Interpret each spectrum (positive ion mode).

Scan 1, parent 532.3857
{"mz_array": [121.0649,133.0862,147.0807,149.0973,165.0912,167.1076,177.1124,191.1066,209.1175,221.1395,233.1903,259.2067,277.2165,315.1816,321.2424,359.2086,403.2332,515.3589], "intensity_array": [24,100,9,3,39,4,27,5,27,6,34,4,68,5,12,4,26,11], "label": ["C8H9O+","","C10H11O+","","C10H13O2+","","","C12H15O2+","C12H17O3+","","C16H25O+","","C18H29O2+","C16H27O6+","","","C20H35O8+","C28H51O8+ loss of NH3"]}
Which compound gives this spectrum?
Composition C28H54NO8+; not identified further. Class: Benzene and substituted derivatives. Elutes at 6.0 min.

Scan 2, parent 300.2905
{"mz_array": [99.0559,136.0657,153.1239,251.2083,252.2701,269.2672,282.2797,291.7974,300.2901], "intensity_array": [5,4,5,5,9,11,44,4,100], "label": ["","","","","C17H34N+ loss of CH4O2","","C18H36NO+ loss of H2O","","C18H38NO2+ (precursor)"]}
What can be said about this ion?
Ion C18H38NO2+, likely [M+H]+ of C18H37NO2; structure open. Elutes at 8.5 min.

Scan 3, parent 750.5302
{"mz_array": [95.0854,109.1012,179.1347,184.0737,185.0765,239.2379,241.8569,254.0862,265.2532,320.3489,350.1757,434.1629,493.3266,574.6534,577.5193,609.4922,694.1721,714.6429], "intensity_array": [10,5,8,100,7,6,5,6,5,6,6,6,7,7,70,16,9,6], "label": ["C7H11+","C8H13+","","C5H15NO4P+","","C16H31O+","","","C18H33O+","","C22H24NO3+","","","","C37H69O4+","","",""]}
Annotation?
Lipid PS 33:0 (C39H76NO10P, [M+H]+); chains and positions are not fixed. Elutes at 17.7 min.

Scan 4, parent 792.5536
{"mz_array": [91.0544,93.0701,95.0857,97.1014,105.0701,109.1014,117.0702,119.0858,131.0859,133.1015,145.1015,184.0736,267.2690,341.3059,354.2798,385.2745,504.3454,651.5364], "intensity_array": [11,8,13,5,6,10,7,7,9,5,6,5,7,11,7,5,5,100], "label": ["C7H7+","C7H9+","C7H11+","C7H13+","C8H9+","C8H13+","C9H9+","C9H11+","C10H11+","C10H13+","C11H13+","","C18H35O+","C21H41O3+","C24H36NO+","C25H37O3+","C26H51NO6P+","C43H71O4+"]}
Identity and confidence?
Level 3: PE 40:6 | C45H78NO8P | [M+H]+. Elutes at 20.7 min.

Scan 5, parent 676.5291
{"mz_array": [285.2361,313.2494,364.2611,392.2844,658.5330], "intensity_array": [4,27,100,22,15], "label": ["","","C18H39NO4P+","",""]}
Identity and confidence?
Ion C37H75NO7P+, likely [M+H]+ of C37H74NO7P; structure open. Class: Glycerophospholipids. Elutes at 21.8 min.

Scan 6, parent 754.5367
{"mz_array": [95.0856,120.9664,145.9981,146.9822,164.0088,176.9930,184.0738,279.2692,427.2246,429.2391,441.2382,549.5264,591.5364,613.5178,631.5284,695.5001,711.4952,754.5465], "intensity_array": [3,50,5,16,100,3,3,3,2,2,4,5,80,80,3,14,21,7], "label": ["","","C2H6NNaO3P+","C2H5NaO4P+","C2H8NNaO4P+","","","","","","C21H39NaO6P+","C36H69O3+","C38H71O4+","C38H70NaO4+","","C38H73NaO7P+ loss of C2H5NO","C38H73NaO8P+ loss of C2H5N",""]}
What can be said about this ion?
Ion C40H78NNaO8P+, likely [M+Na]+ of C40H78NO8P; structure open. Class: Glycerophospholipids. Elutes at 21.9 min.

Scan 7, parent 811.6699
{"mz_array": [125.0001,146.9821,184.0737,605.5513,606.5549,627.5329,628.5367,751.5256,752.5297], "intensity_array": [3,26,100,6,6,10,11,3,4], "label": ["","","C5H15NO4P+","","","","","",""]}
What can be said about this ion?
Lipid SM 42:3;O2 (C47H91N2O6P, [M+H]+); chains and positions are not fixed. Elutes at 22.4 min.

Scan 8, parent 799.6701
{"mz_array": [184.0397,657.7479,658.6879,739.6425,740.7142,781.6928], "intensity_array": [100,5,23,18,10,16], "label": ["C11H6NO2+","","C45H88NO+","","",""]}
Best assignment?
Ion C46H92N2O6P+, likely [M+H]+ of C46H91N2O6P; structure open. Elutes at 22.8 min.

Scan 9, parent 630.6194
{"mz_array": [252.2694,264.2694,282.2800], "intensity_array": [12,100,21], "label": ["C17H34N+","C18H34N+","C18H36NO+"]}
Best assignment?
Ion C42H80NO2+, likely [M+H-H2O]+ of C42H81NO3; structure open. Class: Sphingolipids. Elutes at 24.6 min.

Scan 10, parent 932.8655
{"mz_array": [549.4758,575.5554,577.5156,603.4833,605.5391,631.5740,633.5824,659.6058,661.7309,687.6119,897.8056,914.9854,915.8428,932.8604], "intensity_array": [9,3,32,21,54,48,100,33,11,5,3,6,35,5], "label": ["","","","","C38H71NO4+•","","C41H77O4+","","","","","","","C59H114NO6+ (precursor)"]}
Identity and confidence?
Composition C59H114NO6+; not identified further. Class: Glycerolipids. Elutes at 29.1 min.

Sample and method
Organism: Homo sapiens
Instrument: LTQ Orbitrap Velos
Preparation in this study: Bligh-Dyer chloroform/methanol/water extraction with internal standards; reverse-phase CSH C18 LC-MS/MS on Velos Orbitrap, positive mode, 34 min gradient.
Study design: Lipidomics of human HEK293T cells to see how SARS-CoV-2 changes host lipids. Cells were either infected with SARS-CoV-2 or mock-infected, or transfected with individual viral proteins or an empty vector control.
Material: cells
Treatment: viral protein orf8 plasmid
Time: 48 h
Strain: HEK293T
Dataset: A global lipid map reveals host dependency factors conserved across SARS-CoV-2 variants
